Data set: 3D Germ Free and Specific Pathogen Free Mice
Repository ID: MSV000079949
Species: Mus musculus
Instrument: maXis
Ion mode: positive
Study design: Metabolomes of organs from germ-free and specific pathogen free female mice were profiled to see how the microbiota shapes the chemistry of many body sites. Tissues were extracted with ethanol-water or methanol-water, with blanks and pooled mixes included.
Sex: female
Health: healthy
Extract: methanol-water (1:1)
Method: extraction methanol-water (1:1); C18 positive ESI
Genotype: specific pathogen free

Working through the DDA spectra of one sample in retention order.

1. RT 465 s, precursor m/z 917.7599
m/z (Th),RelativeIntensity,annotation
109.101,71,C8H13+
147.118,44,
163.149,46,C12H19+
177.166,70,
180.089,51,
187.146,66,
189.166,65,
195.175,49,C13H23O+
203.179,95,C15H23+
207.176,120,
215.179,42,C16H23+
216.183,42,
217.196,95,C16H25+
219.176,47,
221.194,101,
231.206,45,
247.205,120,C17H27O+
256.217,42,
257.255,51,
261.223,71,C18H29O+
271.240,88,
275.242,63,
304.750,47,
383.329,107,C27H43O+
405.354,82,
411.366,70,
412.380,43,
423.362,354,C30H47O+
424.363,138,
425.370,45,
441.372,999,C30H49O2+
441.473,45,
442.379,430,C30H50O2+•
455.410,43,C28H55O4+
459.380,54,
684.356,43,
Annotation: Composition C60H101O6+; not identified further. (p = 0.97)

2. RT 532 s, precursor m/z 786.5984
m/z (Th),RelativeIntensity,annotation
66.071,37,
71.945,34,
97.884,31,
173.128,34,
184.073,999,C5H15NO4P+
185.079,52,
186.072,32,
228.083,38,
242.055,26,
249.249,32,
267.188,35,
267.260,32,
302.848,29,
351.234,26,
389.306,29,
421.263,26,
423.269,26,
473.387,33,
474.118,27,
495.374,29,
496.321,27,
526.358,32,
527.307,33,
603.534,210,C39H71O4+
604.533,125,
609.129,26,
643.608,29,
649.502,26,
651.555,32,
651.976,26,
671.401,25,
673.613,25,
771.434,25,
782.554,51,
783.577,44,
786.603,131,precursor
Annotation: Composition C44H85NO8P+; not identified further. Likely class: Glycerophospholipids. (p = 1.00)

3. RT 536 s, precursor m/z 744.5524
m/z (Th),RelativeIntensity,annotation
56.983,87,
81.072,86,
109.105,98,
111.119,95,
124.998,81,
126.054,74,
152.081,76,
162.130,84,
184.073,999,C5H15NO4P+
185.053,80,
207.937,76,
259.198,86,
260.172,76,
264.238,77,
306.284,84,
313.270,104,
337.206,77,
339.278,74,
349.140,73,C15H26O7P+
371.165,81,
396.214,73,C17H35NO7P+
407.186,91,
415.191,83,
426.881,79,
447.331,97,
483.209,90,
521.219,86,
534.247,74,
601.521,195,C39H69O4+
602.528,119,C35H73NO4P+
603.537,257,C39H71O4+
604.537,147,
605.551,365,C39H73O4+
606.552,107,
686.506,84,
703.448,81,
Annotation: Composition C41H79NO8P+; not identified further. Likely class: Glycerophospholipids. (p = 0.90)

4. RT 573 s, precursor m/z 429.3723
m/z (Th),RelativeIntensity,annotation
53.922,91,
93.123,78,
95.084,89,
98.071,84,
109.008,75,
119.089,66,
123.116,63,C9H15+
124.938,78,
135.086,89,
135.118,83,
137.096,153,C9H13O+
150.065,80,
155.091,97,
162.102,55,
164.113,46,
165.091,999,C10H13O2+
166.094,68,
167.193,55,
173.191,41,
175.109,70,
179.104,62,
181.118,72,
194.999,69,
199.244,63,
205.123,62,C13H17O2+
206.203,61,
233.191,62,C16H25O+
259.127,66,
304.882,56,
324.321,49,
324.354,66,
383.194,45,
388.140,46,
409.358,53,
425.161,56,
427.303,163,
Annotation: Composition C29H49O2+; not identified further. (p = 0.95)

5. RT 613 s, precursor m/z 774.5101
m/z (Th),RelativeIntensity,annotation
117.095,57,
120.972,51,
175.143,51,
184.074,139,C5H15NO4P+
200.120,53,
217.098,47,C10H18O3P+
236.083,49,
250.116,52,
252.890,47,
259.104,50,
261.164,43,C20H21+
290.180,88,
295.112,68,C22H15O+
305.180,45,
306.165,48,
306.191,51,
313.283,59,
334.165,85,C18H24NO5+
335.182,82,
389.248,44,C27H33O2+
390.241,46,
392.218,57,C18H35NO6P+
408.214,54,C18H35NO7P+
461.191,51,
467.290,52,C26H44O5P+
538.383,45,
542.371,45,
587.261,43,
608.442,47,C35H63NO5P+
631.521,43,
666.388,67,
714.493,123,
715.501,107,
716.479,46,C42H69O7P+•
772.493,205,
774.509,999,precursor
Annotation: Fragments are those of a phosphatidylcholine. Mass fits PC 36:8, C44H72NO8P, as [M+H]+.

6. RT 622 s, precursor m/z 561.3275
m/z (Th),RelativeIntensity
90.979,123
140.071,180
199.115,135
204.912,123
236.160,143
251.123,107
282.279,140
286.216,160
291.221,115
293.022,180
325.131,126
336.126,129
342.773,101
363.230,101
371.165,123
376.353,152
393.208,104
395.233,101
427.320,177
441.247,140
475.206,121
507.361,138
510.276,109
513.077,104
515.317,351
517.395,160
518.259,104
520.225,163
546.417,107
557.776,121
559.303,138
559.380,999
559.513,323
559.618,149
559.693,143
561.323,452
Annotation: No confident match or formula.

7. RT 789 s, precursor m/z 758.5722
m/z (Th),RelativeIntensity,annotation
110.964,63,
122.005,40,
175.133,44,C9H19O3+
184.003,47,
184.073,999,C5H15NO4P+
226.952,135,
241.102,35,
242.285,71,C16H36N+
242.926,35,
334.144,47,
336.885,48,
352.794,37,
352.900,44,
353.904,40,
361.271,48,C23H37O3+
362.928,35,
385.213,35,
393.233,42,
400.854,53,
429.263,36,
441.031,60,
472.909,37,
495.956,54,
496.341,37,
501.843,58,
504.336,35,
573.492,59,
675.795,37,
681.045,40,
682.867,36,
697.486,40,
723.515,40,
727.974,48,
741.527,45,
756.485,86,
758.566,217,precursor
Annotation: phosphatidylcholine; PC 34:2; C42H80NO8P; [M+H]+.

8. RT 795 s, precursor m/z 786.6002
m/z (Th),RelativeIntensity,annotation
90.978,39,
114.084,36,
124.999,40,C2H6O4P+
135.118,45,C10H15+
146.983,59,C4H4O4P+
158.966,30,
168.063,33,
183.937,48,
184.073,999,C5H15NO4P+
185.078,163,
189.049,36,
208.941,35,
218.912,39,
226.950,63,
230.150,49,
280.889,32,
309.890,34,
310.320,33,
354.886,31,
380.749,41,
432.215,30,
446.793,34,
466.685,30,
576.816,31,
601.498,36,
603.526,163,
604.535,34,
605.540,45,
631.666,31,
725.480,38,
729.496,33,
729.640,31,
747.492,57,
783.574,56,
784.581,58,
786.602,134,precursor
Annotation: Composition C44H85NO8P+; not identified further. Likely class: Glycerophospholipids. (p = 0.99)
